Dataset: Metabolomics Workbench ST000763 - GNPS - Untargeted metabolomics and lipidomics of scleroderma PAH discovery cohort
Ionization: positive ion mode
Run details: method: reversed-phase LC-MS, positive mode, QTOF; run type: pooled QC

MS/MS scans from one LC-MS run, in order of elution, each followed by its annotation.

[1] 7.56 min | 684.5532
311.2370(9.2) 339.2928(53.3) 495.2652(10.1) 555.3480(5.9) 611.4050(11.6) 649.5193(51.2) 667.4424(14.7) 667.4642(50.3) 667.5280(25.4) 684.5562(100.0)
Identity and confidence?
Ion formula C43H74NO5+; adduct and structure open. (p = 1.00).
Assigned peaks: 311.2370: C22H31O+ | 339.2928: C24H37N+• | 649.5193: C43H69O4+ (H2O + NH3 lost) | 667.5280: C43H71O5+ (NH3 lost) | 684.5562: C43H74NO5+ precursor

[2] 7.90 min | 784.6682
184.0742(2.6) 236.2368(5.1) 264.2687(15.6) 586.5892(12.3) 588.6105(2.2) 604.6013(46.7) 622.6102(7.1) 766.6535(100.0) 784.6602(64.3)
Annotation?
Ion C46H90NO8+; neutral C46H89NO8, RDBE 3; structure open.
Assigned peaks: 236.2368: C16H30N+ | 264.2687: C18H34N+ | 586.5892: C40H76NO+ (C6H14O7 lost) | 604.6013: C40H78NO2+ (C6H12O6 lost) | 622.6102: C40H80NO3+ (C6H10O5 lost) | 766.6535: C46H88NO7+ (H2O lost) | 784.6602: C46H90NO8+ precursor

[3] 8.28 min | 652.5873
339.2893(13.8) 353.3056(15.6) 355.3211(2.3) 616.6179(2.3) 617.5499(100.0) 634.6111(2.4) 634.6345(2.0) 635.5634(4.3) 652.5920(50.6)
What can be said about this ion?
Likely formula C40H74O5 ([M+NH4]+, ion C40H78NO5+). (p = 0.99).
Assigned peaks: 339.2893: C21H39O3+ | 353.3056: C22H41O3+ | 617.5499: C40H73O4+ (H2O + NH3 lost) | 635.5634: C40H75O5+ (NH3 lost) | 652.5920: C40H78NO5+ precursor

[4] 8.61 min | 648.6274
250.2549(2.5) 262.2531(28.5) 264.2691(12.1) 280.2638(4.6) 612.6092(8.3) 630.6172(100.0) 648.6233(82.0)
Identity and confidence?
Tentative: Cer 42:2;O2 (C42H81NO3, [M+H]+). Only the total of carbons and double bonds is known.
Assigned peaks: 264.2691: C18H34N+ | 612.6092: C42H78NO+ (2 H2O lost) | 630.6172: C42H80NO2+ (H2O lost) | 648.6233: C42H82NO3+ precursor

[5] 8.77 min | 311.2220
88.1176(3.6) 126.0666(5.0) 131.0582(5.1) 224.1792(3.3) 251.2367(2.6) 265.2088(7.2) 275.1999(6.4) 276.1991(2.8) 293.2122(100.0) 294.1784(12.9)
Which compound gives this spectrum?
Likely formula C18H30O4 ([M+H]+, ion C18H31O4+). (p = 0.97).
Assigned peaks: 275.1999: C18H27O2+ (2 H2O lost) | 293.2122: C18H29O3+ (H2O lost)

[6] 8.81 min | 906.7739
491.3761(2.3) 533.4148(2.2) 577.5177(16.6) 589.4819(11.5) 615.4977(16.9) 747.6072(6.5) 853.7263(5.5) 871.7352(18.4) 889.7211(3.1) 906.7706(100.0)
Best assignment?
Ion formula probably C55H104NO8+.
Assigned peaks: 577.5177: C37H69O4+ | 589.4819: C37H65O5+ | 853.7263: C55H97O6+ (2 H2O + NH3 lost) | 871.7352: C55H99O7+ (H2O + NH3 lost) | 906.7706: C55H104NO8+ precursor

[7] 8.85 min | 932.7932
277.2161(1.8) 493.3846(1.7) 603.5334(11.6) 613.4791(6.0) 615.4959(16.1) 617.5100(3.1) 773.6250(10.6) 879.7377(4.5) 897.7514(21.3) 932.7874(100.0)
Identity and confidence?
Ion formula C57H106NO8+; adduct and structure open. Class: Glycerolipids. (p = 1.00).
Assigned peaks: 277.2161: C18H29O2+ | 493.3846: C37H49+ | 603.5334: C39H71O4+ | 615.4959: C39H67O5+ | 773.6250: C48H85O7+ (C9H21NO lost) | 897.7514: C57H101O7+ (H2O + NH3 lost) | 932.7874: C57H106NO8+ precursor

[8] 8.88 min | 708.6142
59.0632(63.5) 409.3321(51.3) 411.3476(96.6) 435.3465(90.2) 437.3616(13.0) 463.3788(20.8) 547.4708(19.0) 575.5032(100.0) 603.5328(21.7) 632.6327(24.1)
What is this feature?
Ion formula C43H82NO6+; adduct and structure open. (p = 1.00).
Assigned peaks: 409.3321: C25H45O4+ | 411.3476: C25H47O4+ | 435.3465: C27H47O4+ | 437.3616: C27H49O4+ | 463.3788: C29H51O4+ | 547.4708: C35H63O4+ (C8H19NO2 lost) | 575.5032: C37H67O4+ (C6H15NO2 lost) | 603.5328: C39H71O4+ (C4H11NO2 lost)
